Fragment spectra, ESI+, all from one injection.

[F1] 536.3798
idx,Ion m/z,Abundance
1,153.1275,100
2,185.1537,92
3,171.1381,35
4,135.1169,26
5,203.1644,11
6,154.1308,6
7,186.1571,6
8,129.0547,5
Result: Ion C27H54NO9+, likely [M+NH4]+ of C27H50O9; structure open. Likely class: Fatty Acyls. Estimated probability 1.00. RT = 7.9 min.
Assigned peaks: 203.1644 = C11H23O3+; 185.1537 = C11H21O2+; 171.1381 = C10H19O2+; 153.1275 = C10H17O+; 135.1169 = C10H15+; 129.0547 = C6H9O3+

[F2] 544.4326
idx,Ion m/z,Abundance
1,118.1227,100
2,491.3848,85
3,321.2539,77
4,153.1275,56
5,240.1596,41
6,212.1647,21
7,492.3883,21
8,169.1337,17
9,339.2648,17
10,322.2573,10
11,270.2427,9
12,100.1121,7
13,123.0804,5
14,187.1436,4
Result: The ion is C29H58N3O6+. Another ion of the same compound would help confirm this. Estimated probability 0.92. RT = 8.2 min.
Assigned peaks: 491.3848 = C29H51N2O4+ (loss of 2 H2O + NH3); 339.2648 = C19H35N2O3+; 270.2427 = C16H32NO2+; 240.1596 = C13H22NO3+; 212.1647 = C12H22NO2+; 187.1436 = C9H19N2O2+; 169.1337 = C9H17N2O+; 153.1275 = C10H17O+; 123.0804 = C8H11O+; 118.1227 = C6H16NO+; 100.1121 = C6H14N+

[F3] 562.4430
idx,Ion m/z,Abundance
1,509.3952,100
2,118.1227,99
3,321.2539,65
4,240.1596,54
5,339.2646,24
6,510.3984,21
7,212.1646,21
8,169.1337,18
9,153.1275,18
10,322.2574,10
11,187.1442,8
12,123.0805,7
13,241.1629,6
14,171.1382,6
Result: The ion is C29H60N3O7+. Another ion of the same compound would help confirm this. Estimated probability 0.91. RT = 7.8 min.
Assigned peaks: 509.3952 = C29H53N2O5+ (loss of 2 H2O + NH3); 240.1596 = C13H22NO3+; 212.1646 = C12H22NO2+; 187.1442 = C9H19N2O2+; 171.1382 = C10H19O2+; 169.1337 = C9H17N2O+; 153.1275 = C10H17O+; 123.0805 = C8H11O+; 118.1227 = C6H16NO+

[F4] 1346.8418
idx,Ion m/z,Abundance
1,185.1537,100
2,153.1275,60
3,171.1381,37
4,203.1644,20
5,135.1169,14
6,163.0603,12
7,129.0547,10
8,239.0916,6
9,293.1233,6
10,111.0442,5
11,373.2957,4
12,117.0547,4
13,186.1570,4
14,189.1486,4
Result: Ion C66H124NO26+, likely [2M+NH4]+ of C33H60O13; structure open. Likely class: Fatty Acyls. Another ion of the same compound would help confirm this. Estimated probability 0.92. RT = 7.7 min.
Assigned peaks: 373.2957 = C21H41O5+; 293.1233 = C12H21O8+; 239.0916 = C12H15O5+; 203.1644 = C11H23O3+; 185.1537 = C11H21O2+; 171.1381 = C10H19O2+; 163.0603 = C6H11O5+; 153.1275 = C10H17O+; 135.1169 = C10H15+; 129.0547 = C6H9O3+; 111.0442 = C6H7O2+

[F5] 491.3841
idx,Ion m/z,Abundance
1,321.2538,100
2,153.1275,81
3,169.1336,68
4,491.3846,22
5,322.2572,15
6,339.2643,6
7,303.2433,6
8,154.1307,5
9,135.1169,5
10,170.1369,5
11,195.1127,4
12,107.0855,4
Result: The ion is C29H51N2O4+. Another ion of the same compound would help confirm this. Estimated probability 0.94. Co-elutes with F2, which gives this ion as a fragment: possibly formed in the source. RT = 8.1 min.
Assigned peaks: 491.3846 = C29H51N2O4+ precursor; 339.2643 = C19H35N2O3+; 321.2538 = C19H33N2O2+; 303.2433 = C19H31N2O+; 195.1127 = C10H15N2O2+; 169.1336 = C9H17N2O+; 153.1275 = C10H17O+; 135.1169 = C10H15+

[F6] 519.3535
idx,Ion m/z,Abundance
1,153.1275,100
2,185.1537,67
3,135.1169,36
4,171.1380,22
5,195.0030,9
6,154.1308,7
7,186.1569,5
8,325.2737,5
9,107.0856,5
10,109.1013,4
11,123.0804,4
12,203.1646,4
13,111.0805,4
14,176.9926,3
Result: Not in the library, but it fragments like Rha-C10-C10 (CCCCCCCC(CC(=O)O)OC(=O)CC(CCCCCCC)OC1OC(C)C(O)C(O)C1O) offset by +14.0157 = +CH2. (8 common, 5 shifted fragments) Ion C27H51O9+, neutral C27H50O9. Probably one more CH2 (methylated form or homolog); the site is not known. The scaffold is a hypothesis. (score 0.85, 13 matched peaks). RT = 7.6 min.
Assigned peaks: 203.1646 = C11H23O3+; 185.1537 = C11H21O2+; 171.1380 = C10H19O2+; 153.1275 = C10H17O+; 135.1169 = C10H15+; 111.0805 = C7H11O+; 109.1013 = C8H13+; 107.0856 = C8H11+

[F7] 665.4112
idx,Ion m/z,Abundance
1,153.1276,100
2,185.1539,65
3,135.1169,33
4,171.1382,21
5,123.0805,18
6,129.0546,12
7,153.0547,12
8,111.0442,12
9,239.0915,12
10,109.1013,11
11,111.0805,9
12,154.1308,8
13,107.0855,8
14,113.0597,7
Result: Ion C33H61O13+, likely [M+H]+ of C33H60O13; structure open. Estimated probability 0.97. RT = 7.7 min.
Assigned peaks: 239.0915 = C12H15O5+; 185.1539 = C11H21O2+; 171.1382 = C10H19O2+; 153.1276 = C10H17O+; 153.0547 = C8H9O3+; 135.1169 = C10H15+; 129.0546 = C6H9O3+; 123.0805 = C8H11O+; 113.0597 = C6H9O2+; 111.0805 = C7H11O+; 111.0442 = C6H7O2+; 109.1013 = C8H13+; 107.0855 = C8H11+

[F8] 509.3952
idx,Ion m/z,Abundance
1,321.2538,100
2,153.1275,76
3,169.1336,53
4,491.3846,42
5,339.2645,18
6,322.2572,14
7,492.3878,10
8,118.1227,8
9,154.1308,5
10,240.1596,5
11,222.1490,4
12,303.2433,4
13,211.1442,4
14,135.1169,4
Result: The ion is C29H53N2O5+. Estimated probability 0.96. RT = 8.2 min.
Assigned peaks: 491.3846 = C29H51N2O4+ (loss of H2O); 339.2645 = C19H35N2O3+; 321.2538 = C19H33N2O2+; 303.2433 = C19H31N2O+; 240.1596 = C13H22NO3+; 222.1490 = C13H20NO2+; 169.1336 = C9H17N2O+; 153.1275 = C10H17O+; 118.1227 = C6H16NO+

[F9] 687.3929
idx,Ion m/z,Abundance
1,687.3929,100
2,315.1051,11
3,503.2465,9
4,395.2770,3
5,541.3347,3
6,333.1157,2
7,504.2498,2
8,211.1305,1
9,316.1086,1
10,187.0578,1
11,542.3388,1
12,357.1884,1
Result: Ion C33H60NaO13+, likely [M+Na]+ of C33H60O13; structure open. Likely class: Fatty Acyls. Estimated probability 1.00. RT = 7.6 min.
Assigned peaks: 687.3929 = C33H60NaO13+ precursor; 541.3347 = C27H50NaO9+; 503.2465 = C22H40NaO11+; 395.2770 = C21H40NaO5+; 357.1884 = C16H30NaO7+; 333.1157 = C12H22NaO9+; 315.1051 = C12H20NaO8+; 211.1305 = C10H20NaO3+; 187.0578 = C6H12NaO5+
Possible structures for C33H60O13 [M+Na]+ (probability): CCCCCCCCC(CC(=O)O)OC(=O)CC(CCCCCCC)OC1OC(C)C(O)C(O)C1OC1OC(C)C(O)C(O)C1O (in silico) 14%; CCCCCCCC(CC(=O)OC)OC(=O)CC(CCCCCCC)OC1OC(C)C(O)C(O)C1OC1OC(C)C(O)C(O)C1O (in silico) 5%; something else 81%

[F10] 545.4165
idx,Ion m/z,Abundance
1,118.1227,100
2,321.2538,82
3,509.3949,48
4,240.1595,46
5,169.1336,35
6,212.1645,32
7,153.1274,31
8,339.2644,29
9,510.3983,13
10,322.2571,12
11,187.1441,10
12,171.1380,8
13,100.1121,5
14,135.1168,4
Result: Ion C29H57N2O7+, likely [M+H]+ of C29H56N2O7; structure open. Estimated probability 0.97. RT = 7.7 min.
Assigned peaks: 509.3949 = C29H53N2O5+ (loss of 2 H2O); 339.2644 = C19H35N2O3+; 240.1595 = C13H22NO3+; 212.1645 = C12H22NO2+; 187.1441 = C9H19N2O2+; 169.1336 = C9H17N2O+; 153.1274 = C10H17O+; 135.1168 = C10H15+; 118.1227 = C6H16NO+; 100.1121 = C6H14N+

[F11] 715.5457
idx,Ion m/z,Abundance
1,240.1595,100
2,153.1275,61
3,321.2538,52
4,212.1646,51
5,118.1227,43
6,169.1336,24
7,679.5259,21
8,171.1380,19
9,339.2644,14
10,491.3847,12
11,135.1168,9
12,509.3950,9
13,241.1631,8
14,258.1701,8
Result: Ion C39H75N2O9+, likely [M+H]+ of C39H74N2O9; structure open. Estimated probability 0.90. RT = 8.3 min.
Assigned peaks: 679.5259 = C39H71N2O7+ (loss of 2 H2O); 509.3950 = C29H53N2O5+; 339.2644 = C19H35N2O3+; 321.2538 = C19H33N2O2+; 258.1701 = C13H24NO4+; 240.1595 = C13H22NO3+; 212.1646 = C12H22NO2+; 171.1380 = C10H19O2+; 169.1336 = C9H17N2O+; 153.1275 = C10H17O+; 135.1168 = C10H15+; 118.1227 = C6H16NO+

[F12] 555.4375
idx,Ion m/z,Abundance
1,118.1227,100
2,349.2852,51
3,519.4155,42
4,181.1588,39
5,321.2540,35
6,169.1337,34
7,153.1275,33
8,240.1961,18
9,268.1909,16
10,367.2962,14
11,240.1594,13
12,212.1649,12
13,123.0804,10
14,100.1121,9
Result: Ion C31H59N2O6+, likely [M+H]+ of C31H58N2O6; structure open. Likely class: Carboxylic acids and derivatives. Estimated probability 0.96. RT = 8.5 min.
Assigned peaks: 519.4155 = C31H55N2O4+ (loss of 2 H2O); 367.2962 = C21H39N2O3+; 349.2852 = C21H37N2O2+; 321.2540 = C19H33N2O2+; 268.1909 = C15H26NO3+; 240.1961 = C14H26NO2+; 240.1594 = C13H22NO3+; 212.1649 = C12H22NO2+; 181.1588 = C12H21O+; 169.1337 = C9H17N2O+; 153.1275 = C10H17O+; 123.0804 = C8H11O+; 118.1227 = C6H16NO+; 100.1121 = C6H14N+

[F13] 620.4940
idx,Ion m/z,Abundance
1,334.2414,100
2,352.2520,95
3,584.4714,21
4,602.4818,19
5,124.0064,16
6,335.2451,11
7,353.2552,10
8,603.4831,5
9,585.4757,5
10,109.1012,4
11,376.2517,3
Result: Ion C34H70NO6S+, likely [M+H]+ of C34H69NO6S; structure open. Likely class: Fatty Acyls. Estimated probability 0.95. RT = 10.8 min.
Assigned peaks: 602.4818 = C34H68NO5S+ (loss of H2O); 584.4714 = C34H66NO4S+ (loss of 2 H2O); 352.2520 = C17H38NO4S+; 334.2414 = C17H36NO3S+; 124.0064 = C2H6NO3S+
Possible structures for C34H69NO6S [M+H]+ (probability): Sulfobacin A, CC(C)CCCCCCCCCCCC(O)CC(=O)NC(CS(=O)(=O)O)C(O)CCCCCCCCCCCC(C)C 30%; CCCCCCCCCCCCCCCC(O)C(=O)NC(CS(=O)(=O)O)C(O)CCCCCCCCCCCCCC 8%; something else 62%

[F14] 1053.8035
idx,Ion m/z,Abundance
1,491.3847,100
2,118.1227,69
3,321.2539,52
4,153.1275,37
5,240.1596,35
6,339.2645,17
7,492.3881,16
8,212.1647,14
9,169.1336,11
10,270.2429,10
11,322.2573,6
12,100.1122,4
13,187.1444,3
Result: The ion is C58H109N4O12+. Likely class: Carboxylic acids and derivatives. Estimated probability 0.91. RT = 8.2 min.
Assigned peaks: 491.3847 = C29H51N2O4+; 339.2645 = C19H35N2O3+; 321.2539 = C19H33N2O2+; 270.2429 = C16H32NO2+; 240.1596 = C13H22NO3+; 212.1647 = C12H22NO2+; 169.1336 = C9H17N2O+; 153.1275 = C10H17O+; 118.1227 = C6H16NO+; 100.1122 = C6H14N+

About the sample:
Species: Variovorax sp. OV084
MS platform: Q Exactive
Run details: strain: Variovorax sp. OV084; extract: methanol-water (1:1); method: C18 reverse phase, positive mode, Q Exactive; material: culture supernatant; medium: R2A
Title: Populus trees 153 microbial isolates
